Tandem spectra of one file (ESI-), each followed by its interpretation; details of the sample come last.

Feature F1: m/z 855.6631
795.6404|100 [C46H88N2O6P- loss of C2H4O2] 168.0431|46 [C4H11NO4P-] 78.9586|23 [O3P-] 96.9692|15 [H2O4P-] 846.5677|11 513.4458|10 [C31H62O3P-] 350.8969|10 174.1644|9 76.9211|8
Call: SM 42:3;O2, C47H91N2O6P, [M+HCOO]-; sphingomyelin by its class-specific fragments. Sum composition; the individual chains are not resolved.

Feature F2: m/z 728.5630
281.2491|100 [C18H33O2-] 464.3165|8 [C23H47NO6P-] 728.5603|8 [precursor] 309.2807|6 [C20H37O2-] 282.2523|2 446.3039|2
Call: The ion is C41H79NO7P-. Class: Glycerophospholipids.

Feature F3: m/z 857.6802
797.6560|100 [C46H90N2O6P- loss of C2H4O2] 168.0432|54 [C4H11NO4P-] 78.9587|25 [O3P-] 832.7611|3 117.8449|3 87.8841|3 294.3160|3 165.9400|3 199.2546|2 177.1094|2
Call: SM 42:2;O2, C47H93N2O6P, [M+HCOO]-; sphingomyelin by its class-specific fragments.

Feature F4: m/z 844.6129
339.3267|100 [C22H43O2-] 152.9961|61 [C3H6O5P-] 757.5755|52 [C43H82O8P- loss of C3H5NO2] 367.3586|46 [C24H47O2-] 281.2484|34 [C18H33O2-] 78.9589|30 [O3P-] 475.3185|28 [C25H48O6P-] 503.3496|16 [C27H52O6P-] 253.2178|16 [C16H29O2-] 493.3295|14 [C25H50O7P-] 96.9694|12 [H2O4P-] 417.2417|6 [C21H38O6P-] 389.2126|4 [C26H29O3-] 696.5665|4 315.8478|3 571.4780|3 215.2599|3 197.8340|3
Call: Level 3: PS 40:1 | C46H88NO10P | [M-H]-.

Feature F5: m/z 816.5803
339.3264|100 [C22H43O2-] 152.9958|71 [C3H6O5P-] 78.9588|50 [O3P-] 729.5503|40 311.2961|37 [C20H39O2-] 475.3214|24 [C25H48O6P-] 281.2476|20 253.2184|18 [C16H29O2-] 493.3250|13 374.0237|12 97.1031|11 [C7H13-]
Call: Likely formula C44H84NO10P ([M-H]-, ion C44H83NO10P-). Class: Glycerophospholipids.

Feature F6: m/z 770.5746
307.2643|100 [C20H35O2-] 283.2643|40 [C18H35O2-] 281.2470|21 770.5701|8 [precursor] 309.2802|5 [C20H37O2-] 125.9594|4 431.9447|4 91.1030|4 117.9444|4 80.0730|4 474.3625|4 139.8458|4
Call: Likely formula C43H82NO8P ([M-H]-, ion C43H81NO8P-). Class: Glycerophospholipids.

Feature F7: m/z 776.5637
329.2490|100 [C22H33O2-] 285.2578|17 [C21H33-] 464.3145|17 [C23H47NO6P-] 386.7513|11 746.8755|10 650.3386|10 776.5724|9 256.7215|8 145.8795|7 66.9864|6
Call: Likely formula C45H80NO7P ([M-H]-, ion C45H79NO7P-).

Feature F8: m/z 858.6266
281.2491|100 [C18H33O2-] 307.2645|85 [C20H35O2-] 309.2792|60 [C20H37O2-] 798.6008|56 [C45H85NO8P- loss of C2H4O2] 283.2648|24 [C18H35O2-] 335.2971|9 [C22H39O2-] 118.0442|8 816.1721|8 762.8002|7 186.9126|7 193.2318|6 168.0440|6 [C4H11NO4P-]
Call: phosphatidylcholine; PC 38:2; C46H88NO8P; [M+HCOO]-.

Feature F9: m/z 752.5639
305.2487|100 [C20H33O2-] 752.5612|9 [precursor] 306.2514|6 464.3170|5 [C23H47NO6P-] 446.3018|4 333.2796|3 678.8772|3 261.2626|3 461.4810|3 249.7542|2
Call: Likely formula C43H80NO7P ([M-H]-, ion C43H79NO7P-). Class: Glycerophospholipids.

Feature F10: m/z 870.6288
281.2485|100 [C18H33O2-] 367.3591|87 [C24H47O2-] 152.9961|70 [C3H6O5P-] 772.5869|47 [C43H83NO8P- loss of C5H6O2] 279.2325|45 [C18H31O2-] 311.2947|37 [C20H39O2-] 783.5952|21 309.2802|20 [C20H37O2-] 460.8202|19 478.8272|17 503.3518|16 [C27H52O6P-] 78.9587|16 [O3P-] 339.3256|13 365.3415|13 [C24H45O2-] 194.9465|11 528.3622|10 96.9694|10 [H2O4P-]
Call: Level 3: PS 18:2_24:0 | C48H90NO10P | [M-H]-. Chain lengths come from the fragments; sn-positions and double-bond positions are open.

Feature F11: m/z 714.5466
281.2491|100 [C18H33O2-] 269.2484|15 [C17H33O2-] 281.2201|4 450.3005|4
Call: Likely formula C40H78NO7P ([M-H]-, ion C40H77NO7P-). Class: Glycerophospholipids.

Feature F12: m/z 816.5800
311.2956|100 [C20H39O2-] 152.9961|80 [C3H6O5P-] 729.5463|62 [C41H78O8P- loss of C3H5NO2] 339.3275|47 [C22H43O2-] 281.2494|42 [C18H33O2-] 78.9588|41 [O3P-] 283.2656|30 [C18H35O2-] 447.2882|30 [C23H44O6P-] 475.3188|16 [C25H48O6P-] 253.2172|15 [C16H29O2-] 279.2322|14 [C18H31O2-] 309.2822|7 255.2330|6 [C16H31O2-] 493.3333|6 816.5774|6 [precursor] 465.3010|5 417.2423|5 328.3981|4 316.9401|3 680.4244|3 145.1150|3 96.9695|3
Call: Fragments are those of a phosphatidylserine. Mass fits PS 38:1, C44H84NO10P, as [M-H]-. Only the total of carbons and double bonds is known.

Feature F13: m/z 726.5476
279.2337|100 [C18H31O2-] 281.2490|24 [C18H33O2-] 307.2639|19 [C20H35O2-] 72.9164|5 196.0382|5 [C5H11NO5P-] 70.9675|5 527.5302|5 588.5778|5 280.2334|4 404.4747|4 64.0183|4 242.0936|4 55.9312|4 139.1141|4 100.9718|4 93.9738|3
Call: Likely formula C41H78NO7P ([M-H]-, ion C41H77NO7P-). Class: Glycerophospholipids.

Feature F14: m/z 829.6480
769.6230|100 [C44H86N2O6P- loss of C2H4O2] 168.0432|45 [C4H11NO4P-] 78.9588|25 [O3P-] 212.9153|11 140.1211|11
Call: Fragments are those of a sphingomyelin. Mass fits SM 40:2;O2, C45H89N2O6P, as [M+HCOO]-.

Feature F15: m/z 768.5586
305.2487|100 [C20H33O2-] 283.2647|38 [C18H35O2-] 768.5587|6 [precursor] 305.2141|4 306.2521|4 140.0123|3 325.2090|3 478.0417|3 411.7157|3 174.8151|3 196.0385|3 86.0334|2 78.9620|2
Call: PE 18:0_20:3, C43H80NO8P, [M-H]-; phosphatidylethanolamine by its class-specific fragments.

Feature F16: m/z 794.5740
303.2336|100 [C20H31O2-] 311.2959|75 [C20H39O2-] 683.9103|21 513.8513|19 79.9320|14 90.8825|13
Call: Likely formula C45H82NO8P ([M-H]-, ion C45H81NO8P-). Class: Glycerophospholipids.

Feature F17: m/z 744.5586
281.2495|100 [C18H33O2-] 283.2635|29 [C18H35O2-] 612.0933|5 254.8345|5 145.8640|5 304.8122|5 165.1738|4 80.0182|4
Call: Lipid PE 36:1 (C41H80NO8P, [M-H]-); chains and positions are not fixed.

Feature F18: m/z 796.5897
307.2643|100 [C20H35O2-] 309.2806|44 [C20H37O2-] 279.2329|42 [C18H31O2-] 281.2493|30 [C18H33O2-] 335.2952|20 [C22H39O2-] 337.3120|11 [C22H41O2-] 796.5980|9 391.0508|6 506.9936|6 437.9081|6 333.2791|5 [C22H37O2-] 175.0325|5 196.0358|4
Call: Likely formula C45H84NO8P ([M-H]-, ion C45H83NO8P-).

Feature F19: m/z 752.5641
305.2491|100 [C20H33O2-] 464.3147|13 [C23H47NO6P-] 333.2804|6 [C22H37O2-] 306.2527|5 752.5611|5 [precursor] 446.3058|3
Call: The ion is C43H79NO7P-.

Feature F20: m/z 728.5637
281.2488|100 [C18H33O2-] 728.5614|12 [precursor] 281.2196|5 282.2524|5 283.2646|4 [C18H35O2-] 464.3149|4 279.2330|3 406.3034|3 140.0123|3 243.9225|3 57.9166|2 87.8974|2 115.9787|2
Call: Likely formula C41H80NO7P ([M-H]-, ion C41H79NO7P-). Class: Glycerophospholipids.

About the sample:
Species: Homo sapiens
MS platform: Thermo Q Exactive Orbitrap
Study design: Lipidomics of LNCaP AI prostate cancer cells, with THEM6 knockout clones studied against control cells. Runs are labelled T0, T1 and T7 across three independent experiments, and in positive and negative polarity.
Run details: strain: LNCaP AI; method: negative polarity, reversed-phase C18; material: LNCaP AI cells; extract: butanol-methanol (1:1); chromatography: Reversed phase; Acquity CSH C18 (100 x 2.1mm, 1.7um)
Data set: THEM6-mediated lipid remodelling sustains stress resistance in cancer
